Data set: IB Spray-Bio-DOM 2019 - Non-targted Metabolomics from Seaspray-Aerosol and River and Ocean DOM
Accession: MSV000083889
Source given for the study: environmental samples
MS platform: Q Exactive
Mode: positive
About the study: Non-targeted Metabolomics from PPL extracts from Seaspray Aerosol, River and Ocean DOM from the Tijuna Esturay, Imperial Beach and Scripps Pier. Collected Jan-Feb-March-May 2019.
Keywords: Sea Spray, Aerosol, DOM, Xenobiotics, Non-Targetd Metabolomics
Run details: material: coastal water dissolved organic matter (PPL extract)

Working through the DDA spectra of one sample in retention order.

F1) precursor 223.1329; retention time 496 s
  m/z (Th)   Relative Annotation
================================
   83.0857        278
   93.0698        195 C7H9+ (C6H10O3 lost)
   97.0284        240
  107.0856       1000 C8H11+ (C5H8O3 lost)
  119.0855        246 C9H11+ (C4H8O3 lost)
  121.1012        357 C9H13+ (C4H6O3 lost)
  125.0962        341 C8H13O+ (C5H6O2 lost)
  135.1167        266 C10H15+ (C3H4O3 lost)
  145.1012        311 C11H13+ (C2H6O3 lost)
  159.1169        285 C12H15+ (CH2O2 + H2O lost)
  163.1117        633 C11H15O+ (C2H4O2 lost)
  181.1222        343
  205.1222        254 C13H17O2+ (H2O lost)
  223.1324        439 C13H19O3+ (precursor)
Annotation?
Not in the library, but it fragments like Eremofortin B (CC(C)=C1CC2(C)C(=CC1=O)C1OC1C(O)C2C) offset by -26.0157 = -C2H2. That gives C13H18O3 ([M+H]+). The formula is firmer than the structure.

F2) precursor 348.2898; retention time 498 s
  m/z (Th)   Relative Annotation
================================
   83.0856         30   C6H11+
   91.0543        337    C7H7+
  212.2008         17 C13H26NO+ (C9H12O lost)
  213.2043         33
  256.2272        199 C15H30NO2+ (C7H8 lost)
  348.2899       1000 C22H38NO2+ (precursor)
Which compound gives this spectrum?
The ion is C22H38NO2+.

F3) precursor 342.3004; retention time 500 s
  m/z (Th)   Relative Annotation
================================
   97.0649         84   C6H9O+
  105.0701         98    C8H9+
  111.0808         62  C7H11O+
  119.0855        100   C9H11+
  135.0805        159  C9H11O+
  139.0754         71 C8H11O2+
  139.1117         95  C9H15O+
  157.0862         72 C8H13O3+ (C12H27N lost)
  175.1118        722 C12H15O+ (C8H25NO2 lost)
  185.1173         55 C10H17O3+ (C10H23N lost)
  186.2219         60 C12H28N+ (C8H12O3 lost)
  247.1331         58
  307.1518         76
  342.3010       1000 C20H40NO3+ (precursor)
Annotation?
Best ion formula, uncertain: C20H40NO3+.

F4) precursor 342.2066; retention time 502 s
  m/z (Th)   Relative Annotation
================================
   97.0648        623   C6H9O+
  105.0701        189    C8H9+
  111.0442        205  C6H7O2+
  111.0805        404  C7H11O+
  119.0855        155   C9H11+
  121.0651        108   C8H9O+
  135.0804        241  C9H11O+
  139.0754        856 C8H11O2+
  157.0862        689 C8H13O3+ (C13H15N lost)
  175.1118       1000 C12H15O+ (C9H13NO2 lost)
  185.1167        136 C10H17O3+ (C11H11N lost)
  186.2218        628
  247.1330        116 C15H19O3+ (C6H9N lost)
  342.2103        668 C21H28NO3+ (precursor)
Identity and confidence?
The ion is C21H28NO3+.

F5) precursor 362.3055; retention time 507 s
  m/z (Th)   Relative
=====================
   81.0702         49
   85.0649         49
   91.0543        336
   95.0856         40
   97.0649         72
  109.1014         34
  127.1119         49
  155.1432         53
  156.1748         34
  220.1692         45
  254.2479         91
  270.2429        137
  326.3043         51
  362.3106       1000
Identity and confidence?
No confident match or formula.

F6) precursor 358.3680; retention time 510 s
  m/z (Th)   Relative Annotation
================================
   79.0544          7    C6H7+
   81.0701         43    C6H9+
   85.0650          9   C5H9O+
   91.0544          7
   93.0701          6    C7H9+
   95.0856         47   C7H11+
  109.1011         11   C8H13+
  119.0856          5
  121.1009          5   C9H13+
  155.1437         10 C10H19O+
  184.2058          5 C12H26N+ (C10H22O2 lost)
  186.2216         61 C12H28N+ (C10H20O2 lost)
  291.1597          5
  358.3687       1000 C22H48NO2+ (precursor)
What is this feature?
Best ion formula, uncertain: C22H48NO2+.

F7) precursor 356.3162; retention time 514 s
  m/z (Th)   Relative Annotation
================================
   81.0701         78    C6H9+
   83.0856         75   C6H11+
   91.0544         88    C7H7+
   95.0856        104   C7H11+
   97.1013         59   C7H13+
   99.0804         70  C6H11O+
  127.1119        191  C8H15O+
  155.1432       1000 C10H19O+
  200.2010        459 C12H26NO+ (C9H16O2 lost)
  202.2166        196 C12H28NO+ (C9H14O2 lost)
  230.2122         61 C13H28NO2+ (C8H14O lost)
  318.2807         69
  321.2065         54
  356.3149        403 C21H42NO3+ (precursor)
Annotation?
Ion C21H42NO3+, likely [M+H]+ of C21H41NO3; structure open.

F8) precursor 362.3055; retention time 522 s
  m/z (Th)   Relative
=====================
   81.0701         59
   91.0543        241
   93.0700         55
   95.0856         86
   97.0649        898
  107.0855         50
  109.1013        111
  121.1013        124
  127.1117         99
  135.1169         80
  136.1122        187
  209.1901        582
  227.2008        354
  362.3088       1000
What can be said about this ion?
Unassigned.

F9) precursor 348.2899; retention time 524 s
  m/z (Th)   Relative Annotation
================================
   91.0543        791    C7H7+
  136.1122        355  C9H14N+
  212.2011         39 C13H26NO+ (C9H12O lost)
  214.1230        182
  242.1172        111
  246.1498         61
  256.2275        217 C15H30NO2+ (C7H8 lost)
  256.2642         63 C16H34NO+ (C6H4O lost)
  274.1440        216
  284.1281         76
  312.2894         59
  312.3264        112
  316.1547        195
  348.2909       1000 C22H38NO2+ (precursor)
Best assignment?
The ion is C22H38NO2+.

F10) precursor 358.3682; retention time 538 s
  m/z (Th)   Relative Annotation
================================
   81.0701        100    C6H9+
   95.0856         94   C7H11+
  109.1012         19   C8H13+
  137.1325         15  C10H17+
  141.0911         10
  155.1432         71 C10H19O+
  186.2218        200 C12H28N+ (C10H20O2 lost)
  202.2171          9 C12H28NO+ (C10H20O lost)
  358.3687       1000 C22H48NO2+ (precursor)
What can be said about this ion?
Best ion formula, uncertain: C22H48NO2+.

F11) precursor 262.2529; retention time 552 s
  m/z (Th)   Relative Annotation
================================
   91.0543        411 C7H7+ (C11H25N lost)
  170.1904        253 C11H24N+ (C7H8 lost)
  226.2524         26
  262.2531       1000 C18H32N+ (precursor)
What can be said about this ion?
The ion is C18H32N+. Class: Benzene and substituted derivatives.

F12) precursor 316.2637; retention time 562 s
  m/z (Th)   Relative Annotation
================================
   81.0701        229    C6H9+
   91.0543        700    C7H7+
   95.0856        213   C7H11+
   97.1012        131   C7H13+
   99.0805        299  C6H11O+
  101.0962        343  C6H13O+
  109.1012        180   C8H13+
  131.1068        190
  186.2218        143 C12H28N+ (C9H6O lost)
  224.2012        146 C14H26NO+ (C7H8 lost)
  225.2088        143
  245.2265        183 C18H29+ (C3H5NO lost)
  263.2372        156 C18H31O+ (C3H3N lost)
  316.2657       1000 C21H34NO+ (precursor)
Best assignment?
The ion is C21H34NO+.

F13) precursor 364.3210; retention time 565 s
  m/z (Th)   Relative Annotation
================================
   81.0701         26    C6H9+
   84.0810         58  C5H10N+
   91.0543        271    C7H7+
   95.0856         37   C7H11+
  109.1013         20   C8H13+
  136.1122         44  C9H14N+
  211.2059         19 C14H27O+ (C9H15NO lost)
  238.2534         21 C16H32N+ (C7H10O2 lost)
  240.2326         36 C15H30NO+ (C8H12O lost)
  242.2482         34 C15H32NO+ (C8H10O lost)
  254.2484         37 C16H32NO+ (C7H10O lost)
  256.2639        132 C16H34NO+ (C7H8O lost)
  272.2582         62 C16H34NO2+ (C7H8 lost)
  364.3222       1000 C23H42NO2+ (precursor)
What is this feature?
Ion C23H42NO2+, likely [M]+ of C23H42NO2; structure open. Class: Benzene and substituted derivatives.

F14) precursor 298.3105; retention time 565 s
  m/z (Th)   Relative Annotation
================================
   81.0704          8    C6H9+
   83.0858          7   C6H11+
   95.0856         32   C7H11+
  109.1013         14 C8H13+ (C11H27NO lost)
  113.0962        139 C7H13O+ (C12H27N lost)
  121.1015          6 C9H13+ (C10H27NO lost)
  127.1123          8 C8H15O+ (C11H25N lost)
  133.1011          6
  141.1275          8 C9H17O+ (C10H23N lost)
  158.1540         29 C9H20NO+ (C10H20 lost)
  158.1910          8 C10H24N+ (C9H16O lost)
  186.2217         45 C12H28N+ (C7H12O lost)
  298.3115       1000 C19H40NO+ (precursor)
Which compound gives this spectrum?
Ion C19H40NO+, likely [M]+ of C19H40NO; structure open.
Chance of each structure for C19H40NO [M]+: 24% CCCCCCCCCC[N+](C)(C)CCCCCC(C)=O (in silico) | 76% not listed

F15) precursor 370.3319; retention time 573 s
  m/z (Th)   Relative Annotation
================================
   91.0544         34    C7H7+
   93.0699         45    C7H9+
   95.0857         46   C7H11+
   98.9840         43
  111.0804         49  C7H11O+
  121.1014         27   C9H13+
  125.0964         32  C8H13O+
  139.1119        387  C9H15O+
  149.0958         29 C10H13O+
  167.1070        119 C10H15O2+
  185.1177        197 C10H17O3+ (C12H27N lost)
  186.2220        112 C12H28N+ (C10H16O3 lost)
  321.2063         31
  370.3320       1000 C22H44NO3+ (precursor)
Annotation?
The ion is C22H44NO3+.

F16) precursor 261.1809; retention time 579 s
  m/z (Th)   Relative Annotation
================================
   81.0701         90 C6H9+ (C6H16N2O4 lost)
   86.0603        666 C4H8NO+ (C8H17NO3 lost)
   95.0858        107 C7H11+ (C5H14N2O4 lost)
   98.0728        596
  100.0759        259 C5H10NO+ (C7H15NO3 lost)
  107.0855         81 C8H11+ (C4H14N2O4 lost)
  114.0915        344 C6H12NO+ (C6H13NO3 lost)
  115.0993        112
  128.1072       1000 C7H14NO+ (C5H11NO3 lost)
  142.1229        828 C8H16NO+ (C4H9NO3 lost)
  156.1386        228 C9H18NO+ (C3H7NO3 lost)
  163.1483         91
  185.1777        509
  261.1833        175 C12H25N2O4+ (precursor)
Which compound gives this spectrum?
Ion C12H25N2O4+, likely [M+H]+ of C12H24N2O4; structure open.

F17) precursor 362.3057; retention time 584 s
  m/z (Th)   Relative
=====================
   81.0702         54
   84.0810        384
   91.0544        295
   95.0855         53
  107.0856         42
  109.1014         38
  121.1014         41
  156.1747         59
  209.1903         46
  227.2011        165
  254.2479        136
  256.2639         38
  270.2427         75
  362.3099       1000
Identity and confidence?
Unknown.

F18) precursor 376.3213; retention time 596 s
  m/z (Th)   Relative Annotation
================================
   81.0701         31    C6H9+
   83.0856         32   C6H11+
   91.0544        686    C7H7+
   95.0856         35   C7H11+
  136.1123         39  C9H14N+
  184.2063         59 C12H26N+ (C12H16O2 lost)
  186.2223         28 C12H28N+ (C12H14O2 lost)
  268.3002         31 C18H38N+ (C6H4O2 lost)
  284.2586        220 C17H34NO2+ (C7H8 lost)
  284.2947        201 C18H38NO+ (C6H4O lost)
  338.3420         93
  340.3206         51
  340.3579        263
  376.3228       1000 C24H42NO2+ (precursor)
Which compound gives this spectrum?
Ion C24H42NO2+, likely [M]+ of C24H42NO2; structure open.
Chance of each structure for C24H42NO2 [M]+: 17% C[N+](C)(CCCCCCCCCCCCCCC(=O)O)Cc1ccccc1 (in silico) | 83% not listed

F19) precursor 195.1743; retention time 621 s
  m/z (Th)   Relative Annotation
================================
   81.0701         52 C6H9+ (C7H14O lost)
   93.0699         55 C7H9+ (C6H14O lost)
   95.0492        349 C6H7O+ (C7H16 lost)
   95.0856         64 C7H11+ (C6H12O lost)
   97.0649         52 C6H9O+ (C7H14 lost)
  107.0856         74 C8H11+ (C5H12O lost)
  111.0805         77 C7H11O+ (C6H12 lost)
  121.1012         68 C9H13+ (C4H10O lost)
  123.0806         47 C8H11O+ (C5H12 lost)
  125.0962        378 C8H13O+ (C5H10 lost)
  139.1118        110 C9H15O+ (C4H8 lost)
  149.0598        104
  167.0704        340
  195.1744       1000 C13H23O+ (precursor)
What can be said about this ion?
Ion C13H23O+, likely [M+H]+ of C13H22O; structure open.

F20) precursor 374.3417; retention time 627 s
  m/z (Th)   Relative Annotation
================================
   81.0701         55    C6H9+
   85.0650         41   C5H9O+
   85.1013         39   C6H13+
   91.0543        551    C7H7+
   95.0855         84   C7H11+
   99.0805         34  C6H11O+
  109.1013         30   C8H13+
  113.0961         30  C7H13O+
  155.1430        400 C10H19O+
  184.2062        155 C12H26N+ (C13H18O lost)
  239.2371         36 C16H31O+ (C9H13N lost)
  282.2792        371 C18H36NO+ (C7H8 lost)
  338.3417         57
  374.3418       1000 C25H44NO+ (precursor)
What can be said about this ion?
The ion is C25H44NO+.
Chance of each structure: 22% benzyl-hexadecanoyl-dimethylazanium, CCCCCCCCCCCCCCCC(=O)[N+](C)(C)Cc1ccccc1 as [M]+ | 7% n-benzyloctadecanamide, CCCCCCCCCCCCCCCCCC(=O)NCc1ccccc1 as [M+H]+ | 71% not listed
